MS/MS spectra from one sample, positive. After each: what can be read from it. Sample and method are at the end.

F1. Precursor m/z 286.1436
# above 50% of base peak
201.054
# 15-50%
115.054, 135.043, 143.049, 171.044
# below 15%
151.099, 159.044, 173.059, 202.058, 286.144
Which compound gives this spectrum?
C17H19NO3, seen as [M+H]+. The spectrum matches Piperine, O=C(C=CC=Cc1ccc2c(c1)OCO2)N1CCCCC1 (MSI level 2). Compound class: Alkaloids and derivatives. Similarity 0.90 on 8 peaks. Retention 6.0 min.
Fragment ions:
m/z 286.144 C17H20NO3+ (precursor)
m/z 201.054 C12H9O3+ (*C(=O)C=CC=Cc1ccc2c(c1)OCO2)
m/z 173.059 C11H9O2+ (*C=CC=Cc1ccc2c(c1)OCO2)
m/z 171.044 C11H7O2+
m/z 159.044 C10H7O2+
m/z 143.049 C10H7O+
m/z 135.043 C8H7O2+
m/z 115.054 C9H7+

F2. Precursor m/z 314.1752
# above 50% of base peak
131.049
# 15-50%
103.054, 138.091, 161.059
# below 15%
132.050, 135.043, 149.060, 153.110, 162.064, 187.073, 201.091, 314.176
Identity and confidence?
Composition C19H24NO3+; not identified further. Class: Benzodioxoles. Retention 6.5 min.
Fragment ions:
m/z 314.176 C19H24NO3+ (precursor)
m/z 201.091 C13H13O2+
m/z 161.059 C10H9O2+
m/z 149.060 C9H9O2+
m/z 138.091 C8H12NO+
m/z 131.049 C9H7O+
m/z 103.054 C8H7+

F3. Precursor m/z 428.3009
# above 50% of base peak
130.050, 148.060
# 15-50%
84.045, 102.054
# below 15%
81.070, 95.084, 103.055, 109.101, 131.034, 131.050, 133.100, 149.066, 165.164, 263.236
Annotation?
C23H42NO6+; most likely C23H41NO6 as [M+H]+. No structure assigned. Class: Carboxylic acids and derivatives. Retention 6.4 min.
Fragment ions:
m/z 263.236 C18H31O+
m/z 148.060 C5H10NO4+
m/z 133.100 C10H13+
m/z 130.050 C5H8NO3+
m/z 102.054 C4H8NO2+
m/z 84.045 C4H6NO+

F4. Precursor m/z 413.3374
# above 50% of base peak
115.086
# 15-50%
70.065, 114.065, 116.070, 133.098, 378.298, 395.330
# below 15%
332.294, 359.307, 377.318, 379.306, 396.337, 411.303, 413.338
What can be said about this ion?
C23H45N2O4+; most likely C23H44N2O4 as [M+H]+. No structure assigned. Class: Carboxylic acids and derivatives. Retention 5.7 min.
Fragment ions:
m/z 413.338 C23H45N2O4+ (precursor)
m/z 378.298 C23H40NO3+ loss of H2O + NH3
m/z 116.070 C5H10NO2+
m/z 115.086 C5H11N2O+
m/z 70.065 C4H8N+

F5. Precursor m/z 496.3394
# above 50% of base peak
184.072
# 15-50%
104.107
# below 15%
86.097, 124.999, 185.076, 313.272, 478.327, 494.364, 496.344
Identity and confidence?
[M+H]+ of LPC 16:0, C24H50NO7P (rule-based lipid annotation). Branching and the place of the chain on the backbone are not determined. Retention 7.0 min.
Fragment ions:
m/z 496.344 C24H51NO7P+ (precursor)
m/z 313.272 C19H37O3+
m/z 184.072 C5H15NO4P+
m/z 124.999 C2H6O4P+
m/z 104.107 C5H14NO+

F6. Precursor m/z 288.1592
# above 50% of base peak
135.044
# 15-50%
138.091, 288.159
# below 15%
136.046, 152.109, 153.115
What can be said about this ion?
[M+H]+, C17H21NO3, O=C(C=CCCc1ccc2c(c1)OCO2)N1CCCCC1, Piperanine [level 2] Isomers are not excluded. Belongs to Benzodioxoles. Retention 5.9 min.
Fragment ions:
m/z 288.159 C17H22NO3+ (precursor)
m/z 138.091 C8H12NO+ (*C=CC(=O)N1CCCCC1)
m/z 135.044 C8H7O2+ methylenedioxybenzyl or methoxybenzoyl

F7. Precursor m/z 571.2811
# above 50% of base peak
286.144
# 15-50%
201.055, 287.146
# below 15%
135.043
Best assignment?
Composition C34H39N2O6+; not identified further. Class: Benzodioxoles. Retention 6.1 min.
Fragment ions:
m/z 286.144 C17H20NO3+

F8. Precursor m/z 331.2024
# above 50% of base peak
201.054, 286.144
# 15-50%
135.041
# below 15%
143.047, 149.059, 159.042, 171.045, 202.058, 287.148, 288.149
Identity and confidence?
Unknown. Retention 6.1 min.

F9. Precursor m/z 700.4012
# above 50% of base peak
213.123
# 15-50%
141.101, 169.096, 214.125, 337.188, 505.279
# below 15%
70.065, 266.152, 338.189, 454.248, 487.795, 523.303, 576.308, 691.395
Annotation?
Unassigned. Retention 3.4 min.

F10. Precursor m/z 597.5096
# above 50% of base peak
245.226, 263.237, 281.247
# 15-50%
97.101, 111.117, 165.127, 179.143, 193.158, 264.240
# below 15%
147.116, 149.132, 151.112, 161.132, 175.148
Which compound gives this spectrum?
Composition C36H69O6+; not identified further. Class: Fatty Acyls. Retention 7.3 min.
Fragment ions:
m/z 281.247 C18H33O2+
m/z 263.237 C18H31O+
m/z 245.226 C18H29+
m/z 193.158 C13H21O+
m/z 179.143 C12H19O+
m/z 175.148 C13H19+
m/z 165.127 C11H17O+
m/z 161.132 C12H17+
m/z 151.112 C10H15O+
m/z 149.132 C11H17+
m/z 147.116 C11H15+
m/z 111.117 C8H15+
m/z 97.101 C7H13+

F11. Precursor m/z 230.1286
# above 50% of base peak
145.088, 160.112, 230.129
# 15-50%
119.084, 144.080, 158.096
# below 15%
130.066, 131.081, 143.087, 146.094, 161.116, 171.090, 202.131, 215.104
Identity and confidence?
C13H16N3O+; most likely C13H15N3O as [M+H]+. No structure assigned. Retention 4.3 min.
Structure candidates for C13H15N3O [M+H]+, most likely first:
12% Cc1cc(C)c(C=C2N=C(N)NC2=O)c(C)c1
88% not listed
Fragment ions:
m/z 230.129 C13H16N3O+ (precursor)
m/z 215.104 C12H13N3O+•
m/z 171.090 C11H11N2+ loss of C2H5NO
m/z 160.112 C11H14N+ loss of C2H2N2O
m/z 158.096 C11H12N+ loss of C2H4N2O
m/z 145.088 C10H11N+•
m/z 144.080 C10H10N+ loss of C3H6N2O
m/z 119.084 C9H11+

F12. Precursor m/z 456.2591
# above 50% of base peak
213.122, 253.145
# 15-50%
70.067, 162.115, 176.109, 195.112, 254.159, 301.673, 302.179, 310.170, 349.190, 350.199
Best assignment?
Not annotated. Retention 3.0 min.

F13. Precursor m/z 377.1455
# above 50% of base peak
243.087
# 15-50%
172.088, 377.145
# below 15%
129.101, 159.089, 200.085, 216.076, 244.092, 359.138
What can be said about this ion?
C17H20N4O6, seen as [M+H]+. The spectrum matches Riboflavin, c12nc3cc(C)c(C)cc3n(CC(O)C(O)C(O)CO)c-1nc(=O)nc2O (MSI level 2). Class: Pteridines and derivatives. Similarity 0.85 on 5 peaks. Retention 3.3 min.
Fragment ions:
m/z 377.145 C17H21N4O6+ (precursor)
m/z 243.087 C12H11N4O2+ (*n1c2nc(=O)nc(O)c-2nc2cc(C)c(C)cc21)
m/z 216.076 C11H10N3O2+
m/z 172.088 C12H12O+•

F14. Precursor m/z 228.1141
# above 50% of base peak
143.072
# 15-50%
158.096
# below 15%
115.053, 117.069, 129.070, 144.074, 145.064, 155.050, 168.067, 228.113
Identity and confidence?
C13H14N3O+; most likely C13H13N3O as [M+H]+. No structure assigned. Class: Carboxylic acids and derivatives. Retention 4.1 min.
Structure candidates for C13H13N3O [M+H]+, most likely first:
11% CN1C(=CC=Cc2ccccc2)C(=O)N=C1N (in silico)
89% not listed
Fragment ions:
m/z 228.113 C13H14N3O+ (precursor)
m/z 158.096 C11H12N+ loss of C2H2N2O
m/z 145.064 C10H9O+ loss of C3H5N3
m/z 143.072 C10H9N+•
m/z 129.070 C10H9+ loss of C3H5N3O
m/z 117.069 C9H9+

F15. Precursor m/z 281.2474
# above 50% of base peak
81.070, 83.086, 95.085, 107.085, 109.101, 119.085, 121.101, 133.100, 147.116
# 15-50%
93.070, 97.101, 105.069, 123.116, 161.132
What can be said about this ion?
Composition C18H33O2+; not identified further. Class: Fatty Acyls. Retention 7.3 min.
Fragment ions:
m/z 147.116 C11H15+
m/z 133.100 C10H13+
m/z 123.116 C9H15+
m/z 121.101 C9H13+
m/z 119.085 C9H11+
m/z 109.101 C8H13+
m/z 107.085 C8H11+
m/z 105.069 C8H9+
m/z 97.101 C7H13+
m/z 95.085 C7H11+
m/z 93.070 C7H9+
m/z 83.086 C6H11+
m/z 81.070 C6H9+

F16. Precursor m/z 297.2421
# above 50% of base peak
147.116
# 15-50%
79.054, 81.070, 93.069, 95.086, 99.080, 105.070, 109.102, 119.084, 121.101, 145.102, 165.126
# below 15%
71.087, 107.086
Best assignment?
Composition C18H33O3+; not identified further. Retention 6.4 min.
Fragment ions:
m/z 165.126 C11H17O+
m/z 147.116 C11H15+
m/z 145.102 C11H13+
m/z 121.101 C9H13+
m/z 107.086 C8H11+
m/z 105.070 C8H9+
m/z 99.080 C6H11O+
m/z 95.086 C7H11+
m/z 93.069 C7H9+
m/z 81.070 C6H9+
m/z 79.054 C6H7+

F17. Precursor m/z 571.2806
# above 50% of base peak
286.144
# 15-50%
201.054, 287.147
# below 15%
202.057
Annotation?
Composition C34H39N2O6+; not identified further. Class: Benzodioxoles. Retention 6.1 min.
Fragment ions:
m/z 286.144 C17H20NO3+
m/z 201.054 C12H9O3+

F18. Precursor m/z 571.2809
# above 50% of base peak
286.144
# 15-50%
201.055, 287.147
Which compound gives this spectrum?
Composition C34H39N2O6+; not identified further. Class: Benzodioxoles. Retention 6.1 min.
Fragment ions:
m/z 286.144 C17H20NO3+
m/z 201.055 C12H9O3+

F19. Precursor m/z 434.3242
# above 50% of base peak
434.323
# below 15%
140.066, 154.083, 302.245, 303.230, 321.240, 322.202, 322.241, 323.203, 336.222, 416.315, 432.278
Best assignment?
C24H45NNaO4+; most likely C24H45NO4 as [M+Na]+. No structure assigned. Class: Carboxylic acids and derivatives. Retention 7.5 min.
Fragment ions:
m/z 434.323 C24H45NNaO4+ (precursor)
m/z 321.240 C18H34NaO3+
m/z 303.230 C18H32NaO2+
m/z 302.245 C18H33NNaO+
m/z 154.083 C6H13NNaO2+

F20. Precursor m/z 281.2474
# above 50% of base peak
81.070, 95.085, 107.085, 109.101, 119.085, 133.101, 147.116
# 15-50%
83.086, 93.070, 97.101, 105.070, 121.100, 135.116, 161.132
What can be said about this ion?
Composition C18H33O2+; not identified further. Class: Fatty Acyls. Retention 7.3 min.
Fragment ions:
m/z 147.116 C11H15+
m/z 135.116 C10H15+
m/z 133.101 C10H13+
m/z 121.100 C9H13+
m/z 119.085 C9H11+
m/z 109.101 C8H13+
m/z 107.085 C8H11+
m/z 105.070 C8H9+
m/z 97.101 C7H13+
m/z 95.085 C7H11+
m/z 93.070 C7H9+
m/z 83.086 C6H11+
m/z 81.070 C6H9+

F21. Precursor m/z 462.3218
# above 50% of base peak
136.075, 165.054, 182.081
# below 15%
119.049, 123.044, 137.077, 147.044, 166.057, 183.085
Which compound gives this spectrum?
Composition C27H44NO5+; not identified further. Class: Carboxylic acids and derivatives. Retention 6.8 min.
Fragment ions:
m/z 182.081 C9H12NO3+
m/z 165.054 C9H9O3+
m/z 147.044 C9H7O2+
m/z 136.075 C8H10NO+
m/z 123.044 C7H7O2+
m/z 119.049 C8H7O+

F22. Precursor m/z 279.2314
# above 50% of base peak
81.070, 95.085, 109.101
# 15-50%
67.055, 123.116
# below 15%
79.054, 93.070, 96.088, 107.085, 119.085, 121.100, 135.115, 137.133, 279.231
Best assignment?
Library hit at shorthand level: FA 18:3 | C18H30O2 | [M+H]+. The chain is known only by its carbons and double bonds. Class: fatty acid. Retention 6.9 min.
Fragment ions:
m/z 279.231 C18H31O2+ (precursor)
m/z 137.133 C10H17+
m/z 123.116 C9H15+
m/z 121.100 C9H13+
m/z 119.085 C9H11+
m/z 109.101 C8H13+
m/z 107.085 C8H11+
m/z 95.085 C7H11+
m/z 93.070 C7H9+
m/z 81.070 C6H9+
m/z 79.054 C6H7+
m/z 67.055 C5H7+

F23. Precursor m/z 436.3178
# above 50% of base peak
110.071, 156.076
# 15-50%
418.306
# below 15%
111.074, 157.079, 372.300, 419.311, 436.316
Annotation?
C24H42N3O4+; most likely C24H41N3O4 as [M+H]+. No structure assigned. Class: Carboxylic acids and derivatives. Retention 5.7 min.
Fragment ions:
m/z 436.316 C24H42N3O4+ (precursor)
m/z 418.306 C24H40N3O3+ loss of H2O
m/z 372.300 C23H38N3O+ loss of CH2O2 + H2O
m/z 156.076 C6H10N3O2+
m/z 110.071 C5H8N3+

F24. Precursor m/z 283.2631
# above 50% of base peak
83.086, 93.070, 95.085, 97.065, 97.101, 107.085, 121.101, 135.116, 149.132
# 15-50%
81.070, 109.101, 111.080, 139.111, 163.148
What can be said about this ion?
Composition C18H35O2+; not identified further. Class: Fatty Acyls. Retention 7.7 min.
Fragment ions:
m/z 149.132 C11H17+
m/z 139.111 C9H15O+
m/z 135.116 C10H15+
m/z 121.101 C9H13+
m/z 111.080 C7H11O+
m/z 109.101 C8H13+
m/z 107.085 C8H11+
m/z 97.101 C7H13+
m/z 97.065 C6H9O+
m/z 95.085 C7H11+
m/z 93.070 C7H9+
m/z 83.086 C6H11+
m/z 81.070 C6H9+

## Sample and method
Source given for the study: food metagenome
Mass spectrometer: maXis
Extract: ethanol
Material: food and beverage
Method: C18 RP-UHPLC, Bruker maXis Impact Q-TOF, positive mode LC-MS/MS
Data set: Global Foodomics dataset 3500
Repository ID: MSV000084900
